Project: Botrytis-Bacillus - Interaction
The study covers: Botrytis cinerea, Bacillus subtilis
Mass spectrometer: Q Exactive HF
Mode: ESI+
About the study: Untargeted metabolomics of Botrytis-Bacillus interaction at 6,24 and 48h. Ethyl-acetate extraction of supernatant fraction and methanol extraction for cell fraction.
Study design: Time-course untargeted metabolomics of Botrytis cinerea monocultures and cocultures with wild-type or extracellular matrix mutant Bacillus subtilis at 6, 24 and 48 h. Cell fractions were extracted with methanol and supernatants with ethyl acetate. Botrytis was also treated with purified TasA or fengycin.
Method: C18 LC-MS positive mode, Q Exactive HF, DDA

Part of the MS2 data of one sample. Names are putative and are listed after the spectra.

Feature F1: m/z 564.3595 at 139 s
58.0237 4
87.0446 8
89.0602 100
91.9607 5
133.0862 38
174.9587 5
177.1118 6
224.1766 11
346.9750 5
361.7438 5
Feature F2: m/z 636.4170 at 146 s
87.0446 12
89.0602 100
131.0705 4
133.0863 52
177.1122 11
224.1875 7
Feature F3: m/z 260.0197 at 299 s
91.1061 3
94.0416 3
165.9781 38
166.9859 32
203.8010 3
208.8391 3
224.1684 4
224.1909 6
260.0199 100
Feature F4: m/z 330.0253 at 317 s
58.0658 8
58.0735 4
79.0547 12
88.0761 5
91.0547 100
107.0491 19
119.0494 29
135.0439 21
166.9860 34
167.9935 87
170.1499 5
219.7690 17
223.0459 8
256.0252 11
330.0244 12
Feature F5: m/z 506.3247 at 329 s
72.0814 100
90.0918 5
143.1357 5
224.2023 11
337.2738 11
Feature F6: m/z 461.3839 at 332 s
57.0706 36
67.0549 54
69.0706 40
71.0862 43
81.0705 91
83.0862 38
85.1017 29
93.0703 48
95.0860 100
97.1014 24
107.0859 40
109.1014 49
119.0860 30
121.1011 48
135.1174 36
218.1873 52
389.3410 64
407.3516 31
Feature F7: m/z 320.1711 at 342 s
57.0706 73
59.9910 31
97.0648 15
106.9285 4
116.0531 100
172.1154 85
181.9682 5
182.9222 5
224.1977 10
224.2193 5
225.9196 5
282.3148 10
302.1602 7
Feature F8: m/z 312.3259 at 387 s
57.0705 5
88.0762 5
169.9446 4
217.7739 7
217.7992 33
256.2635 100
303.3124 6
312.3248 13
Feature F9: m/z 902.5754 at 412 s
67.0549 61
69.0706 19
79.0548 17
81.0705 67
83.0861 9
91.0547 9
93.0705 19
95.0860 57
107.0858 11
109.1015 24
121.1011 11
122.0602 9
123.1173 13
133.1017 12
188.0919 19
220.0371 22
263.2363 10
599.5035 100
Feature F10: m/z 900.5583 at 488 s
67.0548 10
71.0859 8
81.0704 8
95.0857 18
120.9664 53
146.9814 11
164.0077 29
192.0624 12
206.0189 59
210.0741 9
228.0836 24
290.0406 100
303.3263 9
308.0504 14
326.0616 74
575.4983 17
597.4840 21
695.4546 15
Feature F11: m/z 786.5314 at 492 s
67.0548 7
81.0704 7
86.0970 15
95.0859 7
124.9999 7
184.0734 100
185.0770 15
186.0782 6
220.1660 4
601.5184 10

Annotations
F1 (564.3595): Best structure, with high confidence: dodecaethylene glycol, OCCOCCOCCOCCOCCOCCOCCOCCOCCOCCOCCOCCO (C24H50O13, [M+NH4]+).
Candidates for C24H50O13 [M+NH4]+, with the chance of each: dodecaethylene glycol, OCCOCCOCCOCCOCCOCCOCCOCCOCCOCCOCCOCCO (94%); not listed (6%)
Peak formulas, by exact mass: 177.1118 C8H17O4+ (piece *CCOCCOCCOCCO); 133.0862 C6H13O3+ (piece *CCOCCOCCO); 89.0602 C4H9O2+ (piece *CCOCCO); 87.0446 C4H7O2+
F2 (636.4170): Ion C28H62NO14+, likely [M+NH4]+ of C28H58O14; structure open.
Candidates for C28H58O14 [M+NH4]+, with the chance of each: CCOCCOCCOCCOCCOCCOCCOCCOCCOCCOCCOCCOCCOCCO (19%); OCCOCCOCCOCCOCCOCCOCCCCOCCOCCOCCOCCOCCOCCO (in silico) (13%); not listed (68%)
Peak formulas, by exact mass: 177.1122 C8H17O4+; 133.0863 C6H13O3+; 131.0705 C6H11O3+; 89.0602 C4H9O2+; 87.0446 C4H7O2+
F3 (260.0197): Ion C13H10NOS2+, likely [M+H]+ of C13H9NOS2; structure open.
Candidates for C13H9NOS2 [M+H]+, with the chance of each: 4-(1,3-benzothiazol-2-ylsulfanyl)phenol, Oc1ccc(Sc2nc3ccccc3s2)cc1 (31%); 2-(1,3-benzothiazol-2-ylsulfanyl)phenol, Oc1ccccc1Sc1nc2ccccc2s1 (5%); not listed (64%)
Peak formulas, by exact mass: 260.0199 C13H10NOS2+ precursor; 166.9859 C7H5NS2+•; 165.9781 C7H4NS2+ loss of C6H6O
F4 (330.0253): Formula only (level 4): C16H11NO3S2, [M+H]+.
Peak formulas, by exact mass: 330.0244 C16H12NO3S2+ precursor; 256.0252 C14H10NS2+ loss of C2H2O3; 167.9935 C7H6NS2+; 166.9860 C7H5NS2+•; 135.0439 C8H7O2+; 119.0494 C8H7O+; 107.0491 C7H7O+; 91.0547 C7H7+; 79.0547 C6H7+
F5 (506.3247): Ion C25H49NO7P+, likely [M+H]+ of C25H48NO7P; structure open. Estimated probability 0.97.
Candidates for C25H48NO7P [M+H]+, with the chance of each: CCCCCC=CCC=CCCCCCCCC(=O)OC(CO)COP(=O)(O)OCCN(C)C (23%); CCCCCC=CCC=CCCCCCCCC(=O)OCC(O)COP(=O)(O)OCCN(C)C (in silico) (16%); not listed (61%)
Peak formulas, by exact mass: 337.2738 C21H37O3+; 224.2023 C14H26NO+; 90.0918 C4H12NO+; 72.0814 C4H10N+
F6 (461.3839): Ion C26H53O6+, likely [M+H]+ of C26H52O6; structure open. Estimated probability 0.94.
Candidates for C26H52O6 [M+H]+, with the chance of each: CCCCCCCCCC(O)C(O)CCC(O)C(O)CCCCCCCCCCC(=O)O (in silico) (9%); 2,16,17,21-tetrahydroxyhexacosanoic acid, CCCCCC(O)CCCC(O)C(O)CCCCCCCCCCCCCC(O)C(=O)O (5%); not listed (86%)
Peak formulas, by exact mass: 135.1174 C10H15+; 121.1011 C9H13+; 119.0860 C9H11+; 109.1014 C8H13+; 107.0859 C8H11+; 97.1014 C7H13+; 95.0860 C7H11+; 93.0703 C7H9+; 85.1017 C6H13+; 83.0862 C6H11+; 81.0705 C6H9+; 71.0862 C5H11+; 69.0706 C5H9+; 67.0549 C5H7+; 57.0706 C4H9+
F7 (320.1711): Ion C15H30NO2S2+, likely [M+H]+ of C15H29NO2S2; structure open.
Peak formulas, by exact mass: 172.1154 C9H18NS+; 116.0531 C5H10NS+; 97.0648 C6H9O+; 59.9910 CH2NS+; 57.0706 C4H9+
F8 (312.3259): Ion C20H42NO+, likely [M+H]+ of C20H41NO; structure open.
Candidates for C20H41NO [M+H]+, with the chance of each: Palmitamide, N-isobutyl-, CCCCCCCCCCCCCCCC(=O)NCC(C)C (14%); not listed (86%)
Peak formulas, by exact mass: 312.3248 C20H42NO+ precursor; 256.2635 C16H34NO+ loss of C4H8; 88.0762 C4H10NO+; 57.0705 C4H9+
F9 (902.5754): Ion C47H85NO13P+, likely [M+H]+ of C47H84NO13P; structure open. Class: Glycerophospholipids.
Candidates for C47H84NO13P [M+H]+, with the chance of each: CCCCCC=CCC=CCCCCCCCC(=O)OCC(COP(=O)(O)OCCNCC1(O)OCC(O)C(O)C1O)OC(=O)CCCCCCCC=CCC=CCCCCC (in silico) (16%); not listed (84%)
Peak formulas, by exact mass: 599.5035 C39H67O4+; 220.0371 C7H11NO5P+; 188.0919 C8H14NO4+; 133.1017 C10H13+; 123.1173 C9H15+; 122.0602 C7H8NO+; 121.1011 C9H13+; 109.1015 C8H13+; 107.0858 C8H11+; 95.0860 C7H11+; 93.0705 C7H9+; 91.0547 C7H7+; 83.0861 C6H11+; 81.0705 C6H9+; 79.0548 C6H7+; 69.0706 C5H9+; 67.0549 C5H7+
F10 (900.5583): Ion C45H84NNaO13P+, likely [M+Na]+ of C45H84NO13P; structure open. Estimated probability 0.93.
Candidates for C45H84NO13P [M+Na]+, with the chance of each: CCCCCC=CCC=CCCCCCCCC(=O)OC(COC(=O)CCCCCCCCCCCCCCC)COP(=O)(O)OCCNCC1(O)OCC(O)C(O)C1O (38%); CCCCCC=CCC=CCCCCCCCC(=O)OC(COC(=O)CCCCCCCCCCCCCCC)COP(=O)(O)OCCNC1OC(CO)C(O)C(O)C1O (4%); not listed (58%)
Peak formulas, by exact mass: 695.4546 C42H63O8+; 290.0406 C8H14NNaO7P+; 210.0741 C8H13NNaO4+; 206.0189 C4H10NNaO5P+; 164.0077 C6H5NaO4+•; 146.9814 C2H5NaO4P+; 95.0857 C7H11+; 81.0704 C6H9+; 71.0859 C5H11+; 67.0548 C5H7+
F11 (786.5314): Ion C42H77NO10P+, likely [M+H]+ of C42H76NO10P; structure open.
Peak formulas, by exact mass: 184.0734 C5H15NO4P+; 124.9999 C2H6O4P+; 95.0859 C7H11+; 86.0970 C5H12N+; 81.0704 C6H9+; 67.0548 C5H7+
